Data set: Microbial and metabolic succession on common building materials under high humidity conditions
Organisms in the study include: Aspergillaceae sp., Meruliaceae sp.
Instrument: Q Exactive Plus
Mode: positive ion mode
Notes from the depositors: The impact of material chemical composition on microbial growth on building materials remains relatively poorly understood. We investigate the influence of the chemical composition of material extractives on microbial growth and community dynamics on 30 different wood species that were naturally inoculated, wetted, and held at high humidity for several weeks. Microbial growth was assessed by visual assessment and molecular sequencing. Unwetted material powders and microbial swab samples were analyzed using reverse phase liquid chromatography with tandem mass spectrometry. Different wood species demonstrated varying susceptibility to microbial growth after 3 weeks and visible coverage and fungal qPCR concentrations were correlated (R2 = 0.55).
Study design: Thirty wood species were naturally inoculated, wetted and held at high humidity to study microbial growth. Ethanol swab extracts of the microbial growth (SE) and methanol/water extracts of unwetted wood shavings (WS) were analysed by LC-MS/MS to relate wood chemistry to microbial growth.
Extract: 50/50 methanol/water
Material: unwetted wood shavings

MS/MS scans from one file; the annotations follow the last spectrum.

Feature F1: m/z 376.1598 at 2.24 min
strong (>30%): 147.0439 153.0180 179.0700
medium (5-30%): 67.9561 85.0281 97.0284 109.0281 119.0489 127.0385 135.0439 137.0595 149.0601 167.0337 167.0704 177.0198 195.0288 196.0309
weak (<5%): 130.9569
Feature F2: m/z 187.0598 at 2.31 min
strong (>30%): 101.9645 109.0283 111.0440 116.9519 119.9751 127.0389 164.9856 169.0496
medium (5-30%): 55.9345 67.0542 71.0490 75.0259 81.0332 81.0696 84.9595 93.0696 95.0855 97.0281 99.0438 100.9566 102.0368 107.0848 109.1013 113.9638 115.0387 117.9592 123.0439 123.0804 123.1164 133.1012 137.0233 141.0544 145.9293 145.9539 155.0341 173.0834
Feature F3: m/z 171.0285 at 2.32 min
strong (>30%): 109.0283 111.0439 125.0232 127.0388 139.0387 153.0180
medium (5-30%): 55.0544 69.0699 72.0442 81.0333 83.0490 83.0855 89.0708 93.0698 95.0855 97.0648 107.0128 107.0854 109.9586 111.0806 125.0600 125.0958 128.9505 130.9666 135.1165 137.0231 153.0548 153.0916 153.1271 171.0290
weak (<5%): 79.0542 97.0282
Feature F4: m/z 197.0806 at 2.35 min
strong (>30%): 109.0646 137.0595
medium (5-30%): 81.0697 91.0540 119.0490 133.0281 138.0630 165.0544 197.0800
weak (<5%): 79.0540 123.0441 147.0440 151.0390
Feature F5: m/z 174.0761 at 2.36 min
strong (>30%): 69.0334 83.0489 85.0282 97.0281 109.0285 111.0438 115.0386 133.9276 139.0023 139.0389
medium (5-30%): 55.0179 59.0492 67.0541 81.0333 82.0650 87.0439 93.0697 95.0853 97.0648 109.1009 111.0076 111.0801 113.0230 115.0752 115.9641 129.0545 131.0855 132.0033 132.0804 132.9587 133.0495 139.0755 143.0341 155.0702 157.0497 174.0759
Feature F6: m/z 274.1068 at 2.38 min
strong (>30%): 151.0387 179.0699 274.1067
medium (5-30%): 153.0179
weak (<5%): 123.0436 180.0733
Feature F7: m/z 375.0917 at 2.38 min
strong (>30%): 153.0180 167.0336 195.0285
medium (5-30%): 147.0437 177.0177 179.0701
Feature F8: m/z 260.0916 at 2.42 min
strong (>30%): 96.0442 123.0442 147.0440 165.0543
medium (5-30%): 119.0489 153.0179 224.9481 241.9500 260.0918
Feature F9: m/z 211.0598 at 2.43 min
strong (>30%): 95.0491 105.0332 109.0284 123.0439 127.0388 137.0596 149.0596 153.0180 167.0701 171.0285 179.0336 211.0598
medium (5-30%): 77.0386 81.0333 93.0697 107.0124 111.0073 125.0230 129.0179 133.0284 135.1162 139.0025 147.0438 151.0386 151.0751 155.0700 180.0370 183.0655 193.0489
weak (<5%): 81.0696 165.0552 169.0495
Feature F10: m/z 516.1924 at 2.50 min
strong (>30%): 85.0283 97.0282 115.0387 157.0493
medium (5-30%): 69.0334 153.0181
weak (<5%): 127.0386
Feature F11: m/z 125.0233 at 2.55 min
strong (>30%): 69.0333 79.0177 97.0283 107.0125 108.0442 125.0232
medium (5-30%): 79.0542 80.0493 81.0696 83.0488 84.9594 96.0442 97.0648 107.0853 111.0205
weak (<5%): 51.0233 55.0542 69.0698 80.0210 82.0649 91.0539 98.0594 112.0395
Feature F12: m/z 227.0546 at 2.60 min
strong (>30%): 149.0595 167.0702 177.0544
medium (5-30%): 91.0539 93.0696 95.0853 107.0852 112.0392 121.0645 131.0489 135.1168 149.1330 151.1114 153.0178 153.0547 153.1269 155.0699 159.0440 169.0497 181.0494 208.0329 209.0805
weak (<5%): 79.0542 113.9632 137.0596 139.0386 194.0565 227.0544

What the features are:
F1 (376.1598): Likely formula C16H22O9 ([M+NH4]+, ion C16H26NO9+).
Peak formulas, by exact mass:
  195.0288 C9H7O5+
  179.0700 C10H11O3+
  167.0704 C9H11O3+
  167.0337 C8H7O4+
  153.0180 C7H5O4+
  149.0601 C9H9O2+
  147.0439 C9H7O2+
  137.0595 C8H9O2+
  135.0439 C8H7O2+
  127.0385 C6H7O3+
  119.0489 C8H7O+
  109.0281 C6H5O2+
  97.0284 C5H5O2+
  85.0281 C4H5O2+
Chance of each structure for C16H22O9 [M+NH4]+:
  0.04 COc1cc(C2OC3OC(CO)C(O)C(O)C3OC2CO)ccc1O
  0.04 COc1cc(C2OC2CO)ccc1OC1OC(CO)C(O)C(O)C1O (in silico)
  0.03 COc1cc(C2OC3C(OC2CO)OC(CO)C(O)C3O)ccc1O
  0.89 other
F2 (187.0598): Likely formula C8H10O5 ([M+H]+, ion C8H11O5+).
Peak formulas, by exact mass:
  169.0496 C8H9O4+ (H2O lost)
  155.0341 C7H7O4+ (CH4O lost)
  141.0544 C7H9O3+ (CH2O2 lost)
  137.0233 C7H5O3+ (CH6O2 lost)
  127.0389 C6H7O3+ (C2H4O2 lost)
  123.0439 C7H7O2+ (CH2O2 + H2O lost)
  115.0387 C5H7O3+ (C3H4O2 lost)
  111.0440 C6H7O2+ (C2H4O3 lost)
  109.0283 C6H5O2+ (C2H6O3 lost)
  99.0438 C5H7O2+ (C3H4O3 lost)
  97.0281 C5H5O2+ (C3H6O3 lost)
  81.0696 C6H9+
  81.0332 C5H5O+
  71.0490 C4H7O+
  67.0542 C5H7+
Chance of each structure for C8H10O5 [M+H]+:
  0.07 4R-Talactone B, COC(=O)CC1=C(O)C(=O)OC1C
  0.05 COC(=O)CC1(OC)C=CC(=O)O1 (in silico)
  0.88 other
F3 (171.0285): Formula C7H6O5, ion [M+H]+. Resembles Gallic acid (O=C(O)c1cc(O)c(O)c(O)c1) but not peak for peak; possibly an isomer. Class: Benzenoids > Benzene and substituted derivatives.
Peak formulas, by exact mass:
  171.0290 C7H7O5+ precursor
  153.0180 C7H5O4+ (H2O lost)
  127.0388 C6H7O3+ (CO2 lost)
  125.0232 C6H5O3+ (CH2O2 lost)
  109.0283 C6H5O2+ (CH2O3 lost)
  97.0282 C5H5O2+ (C2H2O3 lost)
  81.0333 C5H5O+ (C2H2O4 lost)
F4 (197.0806): Level 3: related to the [M+H]+ ion of 1-(2,4-dihydroxy-5-methylphenyl)-2-(4-methylphenoxy)ethanone, Cc1ccc(OCC(=O)c2cc(C)c(O)cc2O)cc1, with -C6H4 (-76.0313 Da). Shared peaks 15, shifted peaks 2. That gives C10H12O4 ([M+H]+). The scaffold is a hypothesis.
Peak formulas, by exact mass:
  197.0800 C10H13O4+ precursor
  165.0544 C9H9O3+ (CH4O lost)
  151.0390 C8H7O3+ (C2H6O lost)
  147.0440 C9H7O2+ (CH6O2 lost)
  137.0595 C8H9O2+ (C2H4O2 lost)
  123.0441 C7H7O2+ (C3H6O2 lost)
  119.0490 C8H7O+ (C2H6O3 lost)
  109.0646 C7H9O+ (C3H4O3 lost)
  91.0540 C7H7+
  81.0697 C6H9+
  79.0540 C6H7+
F5 (174.0761): Composition C7H12NO4+; not identified further.
Peak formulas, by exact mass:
  174.0759 C7H12NO4+ precursor
  157.0497 C7H9O4+ (NH3 lost)
  143.0341 C6H7O4+ (CH5N lost)
  139.0389 C7H7O3+ (H2O + NH3 lost)
  133.0495 C5H9O4+ (C2H3N lost)
  129.0545 C6H9O3+ (CH3NO lost)
  115.0752 C6H11O2+ (CHNO2 lost)
  115.0386 C5H7O3+ (C2H5NO lost)
  113.0230 C5H5O3+ (C2H7NO lost)
  111.0438 C6H7O2+ (CH5NO2 lost)
  111.0076 C5H3O3+ (C2H9NO lost)
  109.0285 C6H5O2+ (CH7NO2 lost)
  97.0648 C6H9O+ (CH3NO3 lost)
  97.0281 C5H5O2+ (C2H7NO2 lost)
  87.0439 C4H7O2+ (C3H5NO2 lost)
  85.0282 C4H5O2+ (C3H7NO2 lost)
  83.0489 C5H7O+ (C2H5NO3 lost)
  81.0333 C5H5O+ (C2H7NO3 lost)
  69.0334 C4H5O+
  67.0541 C5H7+
  59.0492 C3H7O+
  55.0179 C3H3O+
F6 (274.1068): Level 4: C15H15NO4 | [M+H]+.
Peak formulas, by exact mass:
  274.1067 C15H16NO4+ precursor
  179.0699 C10H11O3+ (C5H5NO lost)
  153.0179 C7H5O4+
  151.0387 C8H7O3+
  123.0436 C7H7O2+
F7 (375.0917): Ion formula probably C15H19O11+.
Peak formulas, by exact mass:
  195.0285 C9H7O5+
  179.0701 C10H11O3+
  177.0177 C9H5O4+
  167.0336 C8H7O4+
  153.0180 C7H5O4+
  147.0437 C9H7O2+
F8 (260.0916): Likely formula C14H14NO4 ([M]+, ion C14H14NO4+).
Peak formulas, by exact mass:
  260.0918 C14H14NO4+ precursor
  165.0543 C9H9O3+ (C5H5NO lost)
  153.0179 C7H5O4+
  147.0440 C9H7O2+
  123.0442 C7H7O2+
  119.0489 C8H7O+
  96.0442 C5H6NO+
Chance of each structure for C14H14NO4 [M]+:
  0.22 O=C(O)C(Cc1ccc(O)cc1)[n+]1cccc(O)c1 (in silico)
  0.78 other
F9 (211.0598): Composition C10H11O5+; not identified further.
Peak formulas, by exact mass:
  211.0598 C10H11O5+ precursor
  193.0489 C10H9O4+ (H2O lost)
  183.0655 C9H11O4+ (CO lost)
  179.0336 C9H7O4+ (CH4O lost)
  171.0285 C7H7O5+ (C3H4 lost)
  169.0495 C8H9O4+ (C2H2O lost)
  167.0701 C9H11O3+ (CO2 lost)
  165.0552 C9H9O3+ (CH2O2 lost)
  155.0700 C8H11O3+ (C2O2 lost)
  153.0180 C7H5O4+ (C3H6O lost)
  151.0386 C8H7O3+ (C2H4O2 lost)
  149.0596 C9H9O2+ (CH2O3 lost)
  147.0438 C9H7O2+ (CH2O2 + H2O lost)
  137.0596 C8H9O2+ (C2H2O3 lost)
  133.0284 C8H5O2+ (C2H6O3 lost)
  129.0179 C5H5O4+ (C5H6O lost)
  127.0388 C6H7O3+ (C4H4O2 lost)
  125.0230 C6H5O3+ (C4H6O2 lost)
  123.0439 C7H7O2+ (C3H4O3 lost)
  111.0073 C5H3O3+
  109.0284 C6H5O2+
  105.0332 C7H5O+
  95.0491 C6H7O+
  93.0697 C7H9+
  81.0696 C6H9+
  81.0333 C5H5O+
  77.0386 C6H5+
F10 (516.1924): Likely formula C19H30O15 ([M+NH4]+, ion C19H34NO15+).
Peak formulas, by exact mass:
  157.0493 C7H9O4+
  153.0181 C7H5O4+
  127.0386 C6H7O3+
  115.0387 C5H7O3+
  97.0282 C5H5O2+
  85.0283 C4H5O2+
  69.0334 C4H5O+
F11 (125.0233): Composition C6H5O3+; not identified further. May be an in-source fragment.
Peak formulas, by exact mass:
  125.0232 C6H5O3+ precursor
  97.0283 C5H5O2+ (CO lost)
  79.0177 C5H3O+ (CH2O2 lost)
  69.0333 C4H5O+ (C2O2 lost)
  51.0233 C4H3+ (C2H2O3 lost)
F12 (227.0546): Ion formula probably C10H11O6+.
Peak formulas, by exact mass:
  227.0544 C10H11O6+ precursor
  181.0494 C9H9O4+ (CH2O2 lost)
  169.0497 C8H9O4+ (C2H2O2 lost)
  155.0699 C8H11O3+ (C2O3 lost)
  153.0547 C8H9O3+ (C2H2O3 lost)
  153.0178 C7H5O4+ (C3H6O2 lost)
  149.0595 C9H9O2+ (CH2O4 lost)
  139.0386 C7H7O3+ (C3H4O3 lost)
  137.0596 C8H9O2+ (C2H2O4 lost)
  131.0489 C9H7O+ (CH4O5 lost)
  121.0645 C8H9O+
  95.0853 C7H11+
  93.0696 C7H9+
  91.0539 C7H7+
  79.0542 C6H7+
